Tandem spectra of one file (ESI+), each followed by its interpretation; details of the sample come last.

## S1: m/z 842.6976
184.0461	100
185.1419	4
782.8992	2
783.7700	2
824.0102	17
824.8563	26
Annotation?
Not annotated. Eluted at 24.6 min.

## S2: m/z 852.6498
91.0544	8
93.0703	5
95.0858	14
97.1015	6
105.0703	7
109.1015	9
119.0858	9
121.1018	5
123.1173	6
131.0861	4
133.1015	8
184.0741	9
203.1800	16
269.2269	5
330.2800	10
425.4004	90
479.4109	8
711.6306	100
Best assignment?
Composition C49H91NO8P+; not identified further. Eluted at 24.6 min.
Assigned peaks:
  m/z 91.0544 C7H7+
  m/z 93.0703 C7H9+
  m/z 95.0858 C7H11+
  m/z 97.1015 C7H13+
  m/z 105.0703 C8H9+
  m/z 109.1015 C8H13+
  m/z 119.0858 C9H11+
  m/z 121.1018 C9H13+
  m/z 123.1173 C9H15+
  m/z 131.0861 C10H11+
  m/z 133.1015 C10H13+
  m/z 184.0741 C5H15NO4P+
  m/z 203.1800 C15H23+
  m/z 269.2269 C20H29+
  m/z 330.2800 C22H36NO+
  m/z 425.4004 C27H53O3+
  m/z 479.4109 C30H55O4+
  m/z 711.6306 C47H83O4+

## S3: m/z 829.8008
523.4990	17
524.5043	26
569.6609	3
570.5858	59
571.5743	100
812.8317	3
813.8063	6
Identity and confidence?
Unassigned. Eluted at 27.8 min.

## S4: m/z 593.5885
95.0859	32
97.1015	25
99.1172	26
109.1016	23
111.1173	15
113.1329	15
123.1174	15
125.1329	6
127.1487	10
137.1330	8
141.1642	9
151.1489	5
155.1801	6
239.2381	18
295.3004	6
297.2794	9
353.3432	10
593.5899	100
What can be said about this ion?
Best ion formula, uncertain: C39H77O3+. Another ion of the same compound would help confirm this. Eluted at 26.0 min.
Assigned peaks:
  m/z 95.0859 C7H11+
  m/z 97.1015 C7H13+
  m/z 99.1172 C7H15+
  m/z 109.1016 C8H13+
  m/z 111.1173 C8H15+
  m/z 113.1329 C8H17+
  m/z 123.1174 C9H15+
  m/z 125.1329 C9H17+
  m/z 127.1487 C9H19+
  m/z 137.1330 C10H17+
  m/z 141.1642 C10H21+
  m/z 151.1489 C11H19+
  m/z 155.1801 C11H23+
  m/z 239.2381 C16H31O+
  m/z 295.3004 C20H39O+
  m/z 297.2794 C19H37O2+
  m/z 353.3432 C23H45O2+
  m/z 593.5899 C39H77O3+ (precursor)

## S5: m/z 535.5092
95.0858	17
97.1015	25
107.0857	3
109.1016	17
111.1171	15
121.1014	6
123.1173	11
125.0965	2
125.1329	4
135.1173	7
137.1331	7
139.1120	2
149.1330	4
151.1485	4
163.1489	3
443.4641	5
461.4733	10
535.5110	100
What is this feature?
Best ion formula, uncertain: C35H67O3+. Eluted at 28.1 min.
Assigned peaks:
  m/z 95.0858 C7H11+
  m/z 97.1015 C7H13+
  m/z 107.0857 C8H11+
  m/z 109.1016 C8H13+
  m/z 111.1171 C8H15+
  m/z 121.1014 C9H13+
  m/z 123.1173 C9H15+
  m/z 125.0965 C8H13O+
  m/z 125.1329 C9H17+
  m/z 135.1173 C10H15+
  m/z 137.1331 C10H17+
  m/z 139.1120 C9H15O+
  m/z 149.1330 C11H17+
  m/z 151.1485 C11H19+
  m/z 163.1489 C12H19+
  m/z 443.4641 C32H59+
  m/z 461.4733 C32H61O+
  m/z 535.5110 C35H67O3+ (precursor)

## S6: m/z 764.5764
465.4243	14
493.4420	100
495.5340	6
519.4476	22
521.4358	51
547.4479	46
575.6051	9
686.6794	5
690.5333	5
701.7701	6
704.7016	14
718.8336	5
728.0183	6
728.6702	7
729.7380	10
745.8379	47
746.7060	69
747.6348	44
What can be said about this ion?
No confident match or formula. Eluted at 26.1 min.

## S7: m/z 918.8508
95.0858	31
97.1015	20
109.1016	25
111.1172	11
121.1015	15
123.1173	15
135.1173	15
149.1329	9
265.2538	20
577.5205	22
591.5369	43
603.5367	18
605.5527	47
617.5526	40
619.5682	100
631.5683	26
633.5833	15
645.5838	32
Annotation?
[M+NH4]+ of TG 55:2, C58H108O6 (rule-based lipid annotation). Eluted at 28.8 min.
Assigned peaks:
  m/z 95.0858 C7H11+
  m/z 97.1015 C7H13+
  m/z 109.1016 C8H13+
  m/z 111.1172 C8H15+
  m/z 121.1015 C9H13+
  m/z 123.1173 C9H15+
  m/z 135.1173 C10H15+
  m/z 149.1329 C11H17+
  m/z 265.2538 C18H33O+
  m/z 577.5205 C37H69O4+
  m/z 591.5369 C38H71O4+
  m/z 603.5367 C39H71O4+
  m/z 605.5527 C39H73O4+
  m/z 617.5526 C40H73O4+
  m/z 619.5682 C40H75O4+
  m/z 631.5683 C41H75O4+
  m/z 633.5833 C41H77O4+
  m/z 645.5838 C42H77O4+

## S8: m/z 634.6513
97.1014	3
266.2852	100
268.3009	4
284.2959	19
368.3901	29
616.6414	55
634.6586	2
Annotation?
Composition C42H84NO2+; not identified further. Eluted at 25.4 min.
Assigned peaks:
  m/z 266.2852 C18H36N+
  m/z 268.3009 C18H38N+
  m/z 284.2959 C18H38NO+
  m/z 368.3901 C24H50NO+
  m/z 616.6414 C42H82NO+
  m/z 634.6586 C42H84NO2+ (precursor)
Chance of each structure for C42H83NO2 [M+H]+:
  N-[(E,2S,3R)-3-hydroxyoctadec-4-en-2-yl]tetracosanamide, CCCCCCCCCCCCCC=CC(O)C(C)NC(=O)CCCCCCCCCCCCCCCCCCCCCCC, p=30%
  not listed, p=70%

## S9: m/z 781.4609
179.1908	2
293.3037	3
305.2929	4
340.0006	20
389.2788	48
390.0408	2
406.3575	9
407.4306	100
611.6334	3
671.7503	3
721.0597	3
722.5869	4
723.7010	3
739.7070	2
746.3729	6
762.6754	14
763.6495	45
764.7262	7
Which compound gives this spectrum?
No confident match or formula. Eluted at 25.2 min.

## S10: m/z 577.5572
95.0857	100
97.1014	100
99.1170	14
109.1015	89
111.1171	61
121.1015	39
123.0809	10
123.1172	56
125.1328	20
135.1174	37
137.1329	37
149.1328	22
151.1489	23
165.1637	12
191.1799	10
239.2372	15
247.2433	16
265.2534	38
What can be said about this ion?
Precursor ion composition C38H73O3+; no structure assigned. Eluted at 29.2 min.
Assigned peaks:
  m/z 95.0857 C7H11+
  m/z 97.1014 C7H13+
  m/z 99.1170 C7H15+
  m/z 109.1015 C8H13+
  m/z 111.1171 C8H15+
  m/z 121.1015 C9H13+
  m/z 123.0809 C8H11O+
  m/z 123.1172 C9H15+
  m/z 125.1328 C9H17+
  m/z 135.1174 C10H15+
  m/z 137.1329 C10H17+
  m/z 149.1328 C11H17+
  m/z 151.1489 C11H19+
  m/z 165.1637 C12H21+
  m/z 191.1799 C14H23+
  m/z 239.2372 C16H31O+
  m/z 247.2433 C18H31+
  m/z 265.2534 C18H33O+

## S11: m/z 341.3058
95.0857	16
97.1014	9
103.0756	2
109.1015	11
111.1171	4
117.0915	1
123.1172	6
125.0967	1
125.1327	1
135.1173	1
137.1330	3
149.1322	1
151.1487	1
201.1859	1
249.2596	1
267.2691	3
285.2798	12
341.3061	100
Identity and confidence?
Composition C21H41O3+; not identified further. Eluted at 24.4 min.
Assigned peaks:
  m/z 95.0857 C7H11+
  m/z 97.1014 C7H13+
  m/z 103.0756 C5H11O2+
  m/z 109.1015 C8H13+
  m/z 111.1171 C8H15+
  m/z 117.0915 C6H13O2+
  m/z 123.1172 C9H15+
  m/z 125.0967 C8H13O+
  m/z 125.1327 C9H17+
  m/z 135.1173 C10H15+
  m/z 137.1330 C10H17+
  m/z 149.1322 C11H17+
  m/z 151.1487 C11H19+
  m/z 201.1859 C12H25O2+
  m/z 249.2596 C18H33+
  m/z 267.2691 C18H35O+
  m/z 285.2798 C18H37O2+
  m/z 341.3061 C21H41O3+ (precursor)

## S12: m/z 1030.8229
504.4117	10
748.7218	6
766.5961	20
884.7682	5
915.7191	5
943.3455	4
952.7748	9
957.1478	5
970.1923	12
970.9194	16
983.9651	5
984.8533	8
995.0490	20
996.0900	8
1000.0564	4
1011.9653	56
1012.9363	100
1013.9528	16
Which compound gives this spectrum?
No confident match or formula. Eluted at 26.1 min.

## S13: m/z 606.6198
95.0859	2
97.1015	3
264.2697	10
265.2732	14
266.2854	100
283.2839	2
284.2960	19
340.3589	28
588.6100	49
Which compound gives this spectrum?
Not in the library, but it fragments like Cer 40:1;O2 offset by -15.9949 = -O. That gives C40H79NO2 ([M+H]+). Reads as one oxygen fewer (a deoxy form). The scaffold is a hypothesis. Eluted at 24.7 min.
Assigned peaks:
  m/z 95.0859 C7H11+
  m/z 97.1015 C7H13+
  m/z 264.2697 C18H34N+
  m/z 266.2854 C18H36N+
  m/z 284.2960 C18H38NO+
  m/z 340.3589 C22H46NO+
  m/z 588.6100 C40H78NO+

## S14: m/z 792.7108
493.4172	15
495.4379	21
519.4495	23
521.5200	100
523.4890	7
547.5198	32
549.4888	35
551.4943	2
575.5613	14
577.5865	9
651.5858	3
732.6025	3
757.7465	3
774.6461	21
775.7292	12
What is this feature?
Composition C49H94NO6+; not identified further. Eluted at 26.9 min.
Assigned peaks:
  m/z 549.4888 C35H65O4+

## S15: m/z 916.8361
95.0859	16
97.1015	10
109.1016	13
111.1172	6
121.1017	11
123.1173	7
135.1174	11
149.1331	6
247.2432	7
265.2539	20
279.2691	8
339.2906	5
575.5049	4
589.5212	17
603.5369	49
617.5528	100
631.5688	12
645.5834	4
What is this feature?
Lipid: TG 55:3 (C58H106O6, [M+NH4]+). Eluted at 28.4 min.
Assigned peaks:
  m/z 95.0859 C7H11+
  m/z 97.1015 C7H13+
  m/z 109.1016 C8H13+
  m/z 111.1172 C8H15+
  m/z 121.1017 C9H13+
  m/z 123.1173 C9H15+
  m/z 135.1174 C10H15+
  m/z 149.1331 C11H17+
  m/z 247.2432 C18H31+
  m/z 265.2539 C18H33O+
  m/z 279.2691 C19H35O+
  m/z 339.2906 C21H39O3+
  m/z 589.5212 C38H69O4+
  m/z 603.5369 C39H71O4+
  m/z 617.5528 C40H73O4+
  m/z 631.5688 C41H75O4+

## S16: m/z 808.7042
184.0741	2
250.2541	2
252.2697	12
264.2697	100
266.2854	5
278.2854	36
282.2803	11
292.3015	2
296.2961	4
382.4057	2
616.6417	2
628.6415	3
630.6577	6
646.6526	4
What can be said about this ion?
Ion C49H94NO7+, likely [M+H-H2O]+ of C49H95NO8; structure open. Eluted at 25.0 min.
Assigned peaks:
  m/z 252.2697 C17H34N+
  m/z 264.2697 C18H34N+
  m/z 266.2854 C18H36N+
  m/z 278.2854 C19H36N+
  m/z 282.2803 C18H36NO+
  m/z 630.6577 C43H84NO+
  m/z 646.6526 C43H84NO2+

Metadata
Organism or sample type: Homo sapiens
Acquired on: LTQ Orbitrap Velos
Preparation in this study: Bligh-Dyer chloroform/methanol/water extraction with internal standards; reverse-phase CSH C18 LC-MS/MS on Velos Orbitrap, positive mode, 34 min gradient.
This injection: treatment: mock infection; strain: HEK293T-ACE2; material: cells; time: 24 h
Study: A global lipid map reveals host dependency factors conserved across SARS-CoV-2 variants
Keywords: SARS-CoV-2, coronavirus, COVID-19, lipidomics, triacylglycerol, lipid droplets
Accession: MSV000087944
